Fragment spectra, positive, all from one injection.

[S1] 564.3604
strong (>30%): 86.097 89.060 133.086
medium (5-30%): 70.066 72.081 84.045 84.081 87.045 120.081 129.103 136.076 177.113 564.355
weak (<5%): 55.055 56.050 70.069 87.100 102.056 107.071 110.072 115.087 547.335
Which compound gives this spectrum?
Ion formula C24H54NO13+; adduct and structure open. Likely class: Organooxygen compounds. Confidence 1.00. tR 164 s.
Assigned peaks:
87.045 = C4H7O2+
89.060 = C4H9O2+
133.086 = C6H13O3+
177.113 = C8H17O4+
564.355 = precursor

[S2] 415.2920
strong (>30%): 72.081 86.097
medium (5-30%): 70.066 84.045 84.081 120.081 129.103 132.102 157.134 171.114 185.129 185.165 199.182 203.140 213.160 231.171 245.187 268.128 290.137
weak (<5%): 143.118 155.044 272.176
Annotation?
C20H39N4O5+; most likely C20H38N4O5 as [M+H]+. No structure assigned. Likely class: Polypeptides. Confidence 0.93. tR 166 s.
Candidates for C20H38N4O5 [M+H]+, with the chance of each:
CCC(C)C(NC(=O)C(NC(=O)C(NC(=O)C(C)N)C(C)CC)C(C)C)C(=O)O (in silico) (0.07)
CCC(C)C(NC(=O)C(C)N)C(=O)NC(C(=O)NC(CC(C)C)C(=O)O)C(C)C (in silico) (0.03)
none of these (0.90)
Assigned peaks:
70.066 = C4H8N+
72.081 = C4H10N+
84.045 = C4H6NO+
84.081 = C5H10N+
86.097 = C5H12N+
120.081 = C8H10N+
129.103 = C6H13N2O+
132.102 = C6H14NO2+
143.118 = C7H15N2O+
157.134 = C8H17N2O+
171.114 = C8H15N2O2+
185.129 = C9H17N2O2+
185.165 = C10H21N2O+
199.182 = C11H23N2O+
203.140 = C9H19N2O3+
213.160 = C11H21N2O2+
231.171 = C11H23N2O3+ (loss of C9H16N2O2)
245.187 = C12H25N2O3+ (loss of C8H14N2O2)

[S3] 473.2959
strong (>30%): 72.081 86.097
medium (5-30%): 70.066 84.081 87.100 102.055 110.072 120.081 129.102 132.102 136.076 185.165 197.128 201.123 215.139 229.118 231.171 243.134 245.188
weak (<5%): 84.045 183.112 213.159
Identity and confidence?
Ion formula C22H41N4O7+; adduct and structure open. Confidence 0.99. tR 169 s.
Assigned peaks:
70.066 = C4H8N+
72.081 = C4H10N+
84.045 = C4H6NO+
84.081 = C5H10N+
86.097 = C5H12N+
102.055 = C4H8NO2+
110.072 = C5H8N3+
120.081 = C8H10N+
129.102 = C6H13N2O+
132.102 = C6H14NO2+
136.076 = C8H10NO+
183.112 = C9H15N2O2+
185.165 = C10H21N2O+
197.128 = C10H17N2O2+
201.123 = C9H17N2O3+
213.159 = C11H21N2O2+
215.139 = C10H19N2O3+
229.118 = C10H17N2O4+
231.171 = C11H23N2O3+
243.134 = C11H19N2O4+
245.188 = C12H25N2O3+

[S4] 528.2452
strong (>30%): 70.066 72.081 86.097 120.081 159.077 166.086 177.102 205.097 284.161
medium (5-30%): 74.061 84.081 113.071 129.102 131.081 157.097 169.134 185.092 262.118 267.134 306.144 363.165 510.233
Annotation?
C26H34N5O7+; most likely C26H33N5O7 as [M+H]+. No structure assigned. Likely class: Polypeptides. Confidence 0.96. tR 170 s.
Candidates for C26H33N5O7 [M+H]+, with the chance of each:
CC(O)C(NC(=O)CNC(=O)C(Cc1ccccc1)NC(=O)CN)C(=O)NC(Cc1ccccc1)C(=O)O (in silico) (0.17)
none of these (0.83)
Assigned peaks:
70.066 = C4H8N+
72.081 = C4H10N+
74.061 = C3H8NO+
84.081 = C5H10N+
86.097 = C5H12N+
113.071 = C5H9N2O+
120.081 = C8H10N+
129.102 = C6H13N2O+
131.081 = C5H11N2O2+
157.097 = C7H13N2O2+
159.077 = C6H11N2O3+
166.086 = C9H12NO2+
169.134 = C9H17N2O+
177.102 = C10H13N2O+
185.092 = C8H13N2O3+
205.097 = C11H13N2O2+
267.134 = C13H19N2O4+
284.161 = C13H22N3O4+
306.144 = C15H20N3O4+
363.165 = C17H23N4O5+ (loss of C9H11NO2)

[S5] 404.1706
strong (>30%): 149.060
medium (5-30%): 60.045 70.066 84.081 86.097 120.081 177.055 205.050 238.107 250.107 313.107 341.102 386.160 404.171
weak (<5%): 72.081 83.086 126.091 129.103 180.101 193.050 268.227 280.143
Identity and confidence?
Ion formula C21H26NO7+; adduct and structure open. Confidence 0.99. tR 170 s.
Assigned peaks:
60.045 = C2H6NO+
70.066 = C4H8N+
72.081 = C4H10N+
84.081 = C5H10N+
86.097 = C5H12N+
120.081 = C8H10N+
149.060 = C9H9O2+
177.055 = C10H9O3+
193.050 = C10H9O4+
205.050 = C11H9O4+ (loss of C10H17NO3)
238.107 = C12H16NO4+ (loss of C9H10O3)
250.107 = C13H16NO4+ (loss of C8H10O3)
313.107 = C18H17O5+ (loss of C3H9NO2)
341.102 = C19H17O6+ (loss of C2H9NO)
386.160 = C21H24NO6+ (loss of H2O)
404.171 = precursor

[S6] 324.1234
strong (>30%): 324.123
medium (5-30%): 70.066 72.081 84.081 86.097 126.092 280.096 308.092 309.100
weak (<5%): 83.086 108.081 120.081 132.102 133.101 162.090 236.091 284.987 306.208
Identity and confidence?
Tentative composition C19H18NO4+. Confidence 0.83. tR 173 s.
Assigned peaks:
70.066 = C4H8N+
72.081 = C4H10N+
83.086 = C6H11+
84.081 = C5H10N+
108.081 = C7H10N+
120.081 = C8H10N+
126.092 = C7H12NO+ (loss of C12H6O3)
133.101 = C10H13+ (loss of C9H5NO4)
236.091 = C12H14NO4+ (loss of C7H4)
280.096 = C17H14NO3+ (loss of C2H4O)
308.092 = C18H14NO4+ (loss of CH4)
309.100 = C18H15NO4+•
324.123 = precursor

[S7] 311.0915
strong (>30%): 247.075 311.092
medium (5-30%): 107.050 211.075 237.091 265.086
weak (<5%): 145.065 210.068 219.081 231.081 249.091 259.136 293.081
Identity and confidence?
Ion formula C18H15O5+; adduct and structure open. Confidence 1.00. tR 174 s.
Assigned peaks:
107.050 = C7H7O+
211.075 = C14H11O2+ (loss of C4H4O3)
219.081 = C16H11O+ (loss of C2H4O4)
237.091 = C16H13O2+ (loss of C2H2O3)
247.075 = C17H11O2+ (loss of CH2O2 + H2O)
249.091 = C17H13O2+ (loss of CH2O3)
265.086 = C17H13O3+ (loss of CH2O2)
293.081 = C18H13O4+ (loss of H2O)
311.092 = precursor

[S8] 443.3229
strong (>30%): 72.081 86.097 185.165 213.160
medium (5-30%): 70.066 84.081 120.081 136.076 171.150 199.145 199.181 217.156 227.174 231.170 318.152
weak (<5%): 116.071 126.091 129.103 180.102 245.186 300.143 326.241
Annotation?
C22H43N4O5+; most likely C22H42N4O5 as [M+H]+. No structure assigned. Likely class: Polypeptides. Confidence 0.98. tR 174 s.
Assigned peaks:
70.066 = C4H8N+
72.081 = C4H10N+
84.081 = C5H10N+
86.097 = C5H12N+
116.071 = C5H10NO2+
120.081 = C8H10N+
126.091 = C7H12NO+
129.103 = C6H13N2O+
136.076 = C8H10NO+
171.150 = C9H19N2O+
180.102 = C10H14NO2+
185.165 = C10H21N2O+
199.145 = C10H19N2O2+
199.181 = C11H23N2O+
213.160 = C11H21N2O2+
217.156 = C10H21N2O3+
231.170 = C11H23N2O3+
245.186 = C12H25N2O3+ (loss of C10H18N2O2)

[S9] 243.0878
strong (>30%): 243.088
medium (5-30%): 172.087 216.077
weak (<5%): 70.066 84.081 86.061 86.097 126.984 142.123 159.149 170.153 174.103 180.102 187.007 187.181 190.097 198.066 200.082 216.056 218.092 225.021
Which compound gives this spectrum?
C12H10N4O2, seen as [M+H]+; assigned to lumichrome, Cc1cc2nc3[nH]c(=O)[nH]c(=O)c3nc2cc1C. Likely class: Pteridines and derivatives. Confidence 0.92. tR 177 s.
Candidates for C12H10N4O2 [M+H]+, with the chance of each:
lumichrome, Cc1cc2nc3[nH]c(=O)[nH]c(=O)c3nc2cc1C (0.92)
none of these (0.08)
Assigned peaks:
172.087 = C10H10N3+ (loss of C2HNO2)
198.066 = C11H8N3O+ (loss of CH3NO)
200.082 = C11H10N3O+ (loss of HNCO)
216.077 = C11H10N3O2+ (loss of HCN)
243.088 = precursor

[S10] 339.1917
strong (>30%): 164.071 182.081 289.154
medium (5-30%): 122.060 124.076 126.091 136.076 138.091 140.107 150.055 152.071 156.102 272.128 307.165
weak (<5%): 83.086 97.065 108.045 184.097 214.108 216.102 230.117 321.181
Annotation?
Formula only (level 4): C17H26N2O5, [M+H]+. tR 180 s.
Assigned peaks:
97.065 = C6H9O+
122.060 = C7H8NO+
124.076 = C7H10NO+
126.091 = C7H12NO+
136.076 = C8H10NO+
138.091 = C8H12NO+
140.107 = C8H14NO+ (loss of C9H13NO4)
150.055 = C8H8NO2+ (loss of C9H19NO3)
152.071 = C8H10NO2+ (loss of C9H17NO3)
156.102 = C8H14NO2+ (loss of C9H13NO3)
164.071 = C9H10NO2+ (loss of C8H17NO3)
182.081 = C9H12NO3+ (loss of C8H15NO2)
272.128 = C16H18NO3+ (loss of CH9NO2)
289.154 = C16H21N2O3+ (loss of CH6O2)
307.165 = C16H23N2O4+ (loss of CH4O)

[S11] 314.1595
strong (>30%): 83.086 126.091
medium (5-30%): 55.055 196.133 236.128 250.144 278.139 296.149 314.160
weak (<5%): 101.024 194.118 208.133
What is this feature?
Ion formula C15H24NO6+; adduct and structure open. Likely class: Carboxylic acids and derivatives. Confidence 0.97. tR 180 s.
Assigned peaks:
55.055 = C4H7+
83.086 = C6H11+
126.091 = C7H12NO+ (loss of C8H12O5)
196.133 = C11H18NO2+ (loss of C4H6O4)
236.128 = C13H18NO3+ (loss of C2H6O3)
250.144 = C14H20NO3+ (loss of CH2O2 + H2O)
278.139 = C15H20NO4+ (loss of 2 H2O)
296.149 = C15H22NO5+ (loss of H2O)
314.160 = precursor

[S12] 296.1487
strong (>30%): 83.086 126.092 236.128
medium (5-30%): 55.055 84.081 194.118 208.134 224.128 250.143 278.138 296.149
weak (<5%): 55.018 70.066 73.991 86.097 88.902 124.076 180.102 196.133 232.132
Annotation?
Ion formula C15H22NO5+; adduct and structure open. Confidence 0.97. tR 181 s.
Assigned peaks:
55.055 = C4H7+
83.086 = C6H11+
84.081 = C5H10N+
126.092 = C7H12NO+ (loss of C8H10O4)
194.118 = C11H16NO2+ (loss of C4H6O3)
208.134 = C12H18NO2+ (loss of C3H4O3)
224.128 = C12H18NO3+ (loss of C3H4O2)
236.128 = C13H18NO3+ (loss of C2H4O2)
250.143 = C14H20NO3+ (loss of CH2O2)
278.138 = C15H20NO4+ (loss of H2O)
296.149 = precursor

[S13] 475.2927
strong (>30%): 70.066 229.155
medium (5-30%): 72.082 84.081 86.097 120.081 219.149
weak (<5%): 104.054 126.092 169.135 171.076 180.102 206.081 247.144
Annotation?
Ion formula C25H39N4O5+; adduct and structure open. Likely class: Polypeptides. Confidence 1.00. tR 182 s.
Assigned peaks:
70.066 = C4H8N+
72.082 = C4H10N+
84.081 = C5H10N+
86.097 = C5H12N+
120.081 = C8H10N+
180.102 = C10H14NO2+
219.149 = C13H19N2O+
229.155 = C11H21N2O3+

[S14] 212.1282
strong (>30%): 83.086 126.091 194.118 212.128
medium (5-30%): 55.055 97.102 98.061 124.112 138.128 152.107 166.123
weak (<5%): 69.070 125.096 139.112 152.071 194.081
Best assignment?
Ion formula C11H18NO3+; adduct and structure open. Confidence 1.00. tR 182 s.
Assigned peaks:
55.055 = C4H7+ (loss of C7H11NO3)
83.086 = C6H11+ (loss of C5H7NO3)
97.102 = C7H13+ (loss of C4H5NO3)
98.061 = C5H8NO+ (loss of C6H10O2)
124.112 = C8H14N+ (loss of C3H4O3)
126.091 = C7H12NO+ (loss of C4H6O2)
138.128 = C9H16N+ (loss of C2H2O3)
152.107 = C9H14NO+ (loss of C2H4O2)
166.123 = C10H16NO+ (loss of CH2O2)
194.118 = C11H16NO2+ (loss of H2O)
212.128 = precursor

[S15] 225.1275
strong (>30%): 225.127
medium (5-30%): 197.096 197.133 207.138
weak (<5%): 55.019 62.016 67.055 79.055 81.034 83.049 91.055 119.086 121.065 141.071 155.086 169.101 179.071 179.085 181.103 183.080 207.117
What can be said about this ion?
Ion formula C16H17O+; adduct and structure open. Confidence 0.97. tR 183 s.
Assigned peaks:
55.019 = C3H3O+ (loss of C13H14)
67.055 = C5H7+ (loss of C11H10O)
79.055 = C6H7+ (loss of C10H10O)
81.034 = C5H5O+ (loss of C11H12)
83.049 = C5H7O+ (loss of C11H10)
91.055 = C7H7+ (loss of C9H10O)
119.086 = C9H11+ (loss of C7H6O)
121.065 = C8H9O+ (loss of C8H8)
141.071 = C11H9+ (loss of C5H8O)
155.086 = C12H11+ (loss of C4H6O)
169.101 = C13H13+ (loss of C3H4O)
179.085 = C14H11+ (loss of C2H6O)
183.080 = C13H11O+ (loss of C3H6)
197.096 = C14H13O+ (loss of C2H4)
197.133 = C15H17+ (loss of CO)
207.117 = C16H15+ (loss of H2O)
225.127 = precursor

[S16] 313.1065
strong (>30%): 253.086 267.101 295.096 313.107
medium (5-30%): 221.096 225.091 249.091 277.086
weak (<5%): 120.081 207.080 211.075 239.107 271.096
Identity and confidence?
C18H17O5+; most likely C18H16O5 as [M+H]+. No structure assigned. Confidence 0.90. tR 183 s.
Assigned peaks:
221.096 = C16H13O+ (loss of C2H4O4)
225.091 = C15H13O2+ (loss of C3H4O3)
249.091 = C17H13O2+ (loss of CH2O2 + H2O)
253.086 = C16H13O3+ (loss of C2H4O2)
267.101 = C17H15O3+ (loss of CH2O2)
277.086 = C18H13O3+ (loss of 2 H2O)
295.096 = C18H15O4+ (loss of H2O)
313.107 = precursor

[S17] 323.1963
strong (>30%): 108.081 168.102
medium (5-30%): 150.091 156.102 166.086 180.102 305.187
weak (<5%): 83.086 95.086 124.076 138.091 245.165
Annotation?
Tentative composition C17H27N2O4+. Confidence 0.64. tR 183 s.
Assigned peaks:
108.081 = C7H10N+
138.091 = C8H12NO+ (loss of C9H15NO3)
150.091 = C9H12NO+ (loss of C8H15NO3)
156.102 = C8H14NO2+ (loss of C9H13NO2)
166.086 = C9H12NO2+ (loss of C8H15NO2)
168.102 = C9H14NO2+ (loss of C8H13NO2)
180.102 = C10H14NO2+ (loss of C7H13NO2)
245.165 = C15H21N2O+ (loss of C2H6O3)
305.187 = C17H25N2O3+ (loss of H2O)

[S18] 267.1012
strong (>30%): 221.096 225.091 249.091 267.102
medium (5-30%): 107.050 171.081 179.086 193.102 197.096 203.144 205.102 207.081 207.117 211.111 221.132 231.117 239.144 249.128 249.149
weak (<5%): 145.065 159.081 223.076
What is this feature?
Ion formula C17H15O3+; adduct and structure open. Confidence 0.97. tR 184 s.
Assigned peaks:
107.050 = C7H7O+ (loss of C10H8O2)
145.065 = C10H9O+ (loss of C7H6O2)
159.081 = C11H11O+ (loss of C6H4O2)
171.081 = C12H11O+ (loss of C5H4O2)
179.086 = C14H11+ (loss of C3H4O3)
193.102 = C15H13+ (loss of C2H2O3)
197.096 = C14H13O+ (loss of C3H2O2)
205.102 = C16H13+ (loss of CH2O3)
207.081 = C15H11O+ (loss of C2H4O2)
211.111 = C15H15O+ (loss of C2O2)
221.096 = C16H13O+ (loss of CH2O2)
223.076 = C15H11O2+ (loss of C2H4O)
225.091 = C15H13O2+ (loss of C2H2O)
249.091 = C17H13O2+ (loss of H2O)
267.102 = precursor

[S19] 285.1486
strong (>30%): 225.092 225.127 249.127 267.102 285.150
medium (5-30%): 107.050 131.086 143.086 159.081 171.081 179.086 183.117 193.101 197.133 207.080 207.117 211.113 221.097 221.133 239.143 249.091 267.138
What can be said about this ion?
Ion formula C18H21O3+; adduct and structure open. Confidence 0.99. tR 184 s.
Assigned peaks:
107.050 = C7H7O+ (loss of C11H14O2)
131.086 = C10H11+ (loss of C8H10O3)
143.086 = C11H11+ (loss of C7H10O3)
159.081 = C11H11O+ (loss of C7H10O2)
171.081 = C12H11O+ (loss of C6H10O2)
179.086 = C14H11+ (loss of C4H10O3)
183.117 = C14H15+ (loss of C4H6O3)
193.101 = C15H13+ (loss of C3H8O3)
197.133 = C15H17+ (loss of C3H4O3)
207.080 = C15H11O+ (loss of C3H10O2)
207.117 = C16H15+ (loss of C2H6O3)
211.113 = C15H15O+ (loss of C3H6O2)
221.097 = C16H13O+ (loss of C2H8O2)
221.133 = C17H17+ (loss of CH2O2 + H2O)
225.092 = C15H13O2+ (loss of C3H8O)
225.127 = C16H17O+ (loss of C2H4O2)
239.143 = C17H19O+ (loss of CH2O2)
249.127 = C18H17O+ (loss of 2 H2O)
267.138 = C18H19O2+ (loss of H2O)
285.150 = precursor

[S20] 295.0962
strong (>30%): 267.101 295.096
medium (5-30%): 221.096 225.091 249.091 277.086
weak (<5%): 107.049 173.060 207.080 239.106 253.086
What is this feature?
Ion formula C18H15O4+; adduct and structure open. Confidence 1.00. tR 185 s.
Assigned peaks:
207.080 = C15H11O+ (loss of C3H4O3)
221.096 = C16H13O+ (loss of C2H2O3)
225.091 = C15H13O2+ (loss of C3H2O2)
249.091 = C17H13O2+ (loss of CH2O2)
253.086 = C16H13O3+ (loss of C2H2O)
267.101 = C17H15O3+ (loss of CO)
277.086 = C18H13O3+ (loss of H2O)
295.096 = precursor

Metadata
Organism or sample type: Homo sapiens
Mass spectrometer: Q Exactive
Sample metadata: clinical group: rheumatoid arthritis; extract: methanol-water (1:1); treatment: anti-inflammatory diet; time: visit T3; method: C18 reverse phase, ESI positive, Q Exactive; material: feces
Data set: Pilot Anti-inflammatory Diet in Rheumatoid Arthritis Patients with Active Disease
